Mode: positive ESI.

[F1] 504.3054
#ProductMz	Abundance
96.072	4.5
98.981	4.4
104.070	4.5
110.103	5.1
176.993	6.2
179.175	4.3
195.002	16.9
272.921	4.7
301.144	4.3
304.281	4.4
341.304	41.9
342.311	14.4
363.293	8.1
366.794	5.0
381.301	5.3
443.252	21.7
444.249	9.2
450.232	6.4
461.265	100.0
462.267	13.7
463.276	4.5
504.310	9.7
Tentative: LPE 18:0 (C23H48NO7P, [M+Na]+). Branching and the place of the chain on the backbone are not determined. Belongs to lysophosphatidylethanolamine. Eluted at 7.4 min.
Peak assignments: 504.310 = precursor; 461.265 = C21H43NaO7P+ loss of C2H5N; 443.252 = C21H41NaO6P+ loss of C2H7NO; 341.304 = C21H41O3+; 195.002 = C3H9NaO6P+; 176.993 = C3H7NaO5P+

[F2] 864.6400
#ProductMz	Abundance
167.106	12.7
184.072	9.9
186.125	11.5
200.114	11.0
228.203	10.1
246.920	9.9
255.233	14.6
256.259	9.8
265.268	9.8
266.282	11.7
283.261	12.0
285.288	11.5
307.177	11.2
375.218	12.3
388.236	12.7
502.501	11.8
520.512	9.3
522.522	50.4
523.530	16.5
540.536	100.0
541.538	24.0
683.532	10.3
C46H90NO13+; most likely C46H89NO13 as [M+H]+. No structure assigned. Class: Sphingolipids. Eluted at 11.1 min.
Peak assignments: 540.536 = C34H70NO3+; 522.522 = C34H68NO2+; 520.512 = C34H66NO2+; 375.218 = C22H31O5+; 283.261 = C18H35O2+; 255.233 = C16H31O2+; 167.106 = C10H15O2+
Chance of each structure for C46H89NO13 [M+H]+: CCCCCCCCCCCCCCCC(=O)NC(COC1OC(COC2OC(CO)C(O)C(O)C2O)C(O)C(O)C1O)C(O)CCCCCCCCCCCCCCC, p=15%; something else, p=85%

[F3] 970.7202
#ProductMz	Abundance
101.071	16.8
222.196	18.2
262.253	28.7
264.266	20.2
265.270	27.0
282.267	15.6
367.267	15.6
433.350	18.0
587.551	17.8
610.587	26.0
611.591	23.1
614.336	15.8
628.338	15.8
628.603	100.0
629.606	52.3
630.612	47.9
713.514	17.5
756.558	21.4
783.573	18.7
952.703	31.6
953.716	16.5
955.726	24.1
C54H100NO13+; most likely C54H99NO13 as [M+H]+. No structure assigned. Class: Sphingolipids. Eluted at 9.7 min.
Peak assignments: 953.716 = C54H99NO12+•; 952.703 = C54H98NO12+ loss of H2O; 629.606 = C39H81O5+; 628.603 = C42H78NO2+; 433.350 = C24H49O6+; 367.267 = C18H39O7+; 262.253 = C18H32N+

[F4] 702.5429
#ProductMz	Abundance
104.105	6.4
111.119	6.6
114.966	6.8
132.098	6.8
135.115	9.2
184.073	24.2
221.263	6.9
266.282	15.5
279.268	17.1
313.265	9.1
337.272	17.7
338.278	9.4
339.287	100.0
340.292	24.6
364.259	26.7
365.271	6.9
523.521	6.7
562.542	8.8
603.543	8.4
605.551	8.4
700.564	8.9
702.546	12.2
Composition C39H77NO7P+; not identified further. Class: Glycerophospholipids. Eluted at 11.5 min.
Peak assignments: 702.546 = precursor; 605.551 = C39H73O4+ loss of H4NO3P; 523.521 = C38H67+; 364.259 = C18H39NO4P+; 339.287 = C21H39O3+; 337.272 = C21H37O3+; 279.268 = C19H35O+

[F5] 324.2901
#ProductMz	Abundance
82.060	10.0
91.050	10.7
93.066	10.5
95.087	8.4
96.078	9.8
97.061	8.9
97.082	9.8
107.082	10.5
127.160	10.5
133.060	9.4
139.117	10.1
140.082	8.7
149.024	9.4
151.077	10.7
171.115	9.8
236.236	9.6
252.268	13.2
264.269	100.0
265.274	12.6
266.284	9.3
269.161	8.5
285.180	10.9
Composition C20H38NO2+; not identified further. Eluted at 7.4 min.
Peak assignments: 266.284 = C18H36N+ loss of C2H2O2; 264.269 = C18H34N+ loss of C2H4O2; 252.268 = C17H34N+ loss of C3H4O2; 236.236 = C16H30N+ loss of C4H8O2

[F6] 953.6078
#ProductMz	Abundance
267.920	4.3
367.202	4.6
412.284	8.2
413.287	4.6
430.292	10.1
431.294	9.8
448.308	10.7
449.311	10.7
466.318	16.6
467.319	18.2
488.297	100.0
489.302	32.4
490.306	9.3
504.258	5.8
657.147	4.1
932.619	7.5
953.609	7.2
Composition C52H86N2NaO12+; not identified further. Eluted at 5.0 min.
Peak assignments: 953.609 = precursor; 467.319 = C23H47O9+

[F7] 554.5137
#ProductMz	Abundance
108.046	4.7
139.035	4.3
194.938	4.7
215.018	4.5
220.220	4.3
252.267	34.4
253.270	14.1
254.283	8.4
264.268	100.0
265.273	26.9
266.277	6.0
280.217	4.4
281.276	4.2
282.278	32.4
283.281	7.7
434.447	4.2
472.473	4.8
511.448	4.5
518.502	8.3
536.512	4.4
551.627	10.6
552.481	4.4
C34H68NO4+; most likely C34H67NO4 as [M+H]+. No structure assigned. Eluted at 12.3 min.
Peak assignments: 472.473 = C29H62NO3+ loss of C5H6O; 282.278 = C18H36NO+; 264.268 = C18H34N+; 254.283 = C17H36N+; 252.267 = C17H34N+

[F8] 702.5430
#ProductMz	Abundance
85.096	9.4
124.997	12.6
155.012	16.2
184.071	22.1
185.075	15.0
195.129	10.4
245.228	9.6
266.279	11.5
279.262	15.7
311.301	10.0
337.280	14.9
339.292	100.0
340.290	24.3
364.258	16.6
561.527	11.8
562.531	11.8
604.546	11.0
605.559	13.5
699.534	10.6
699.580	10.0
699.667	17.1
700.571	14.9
Composition C39H77NO7P+; not identified further. Class: Glycerophospholipids. Eluted at 12.6 min.
Peak assignments: 604.546 = C35H75NO4P+ loss of C4H2O3; 562.531 = C33H73NO3P+; 561.527 = C37H69O3+; 364.258 = C22H36O4+•; 339.292 = C24H37N+•

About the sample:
Study organism: Pseudomonas aeruginosa group
Instrument: maXis
Setting: pH 6
Material: sputum culture in artificial CF medium
Health: cystic fibrosis
Project: WinCF pH Experiments
Tags: cystic fibrosis
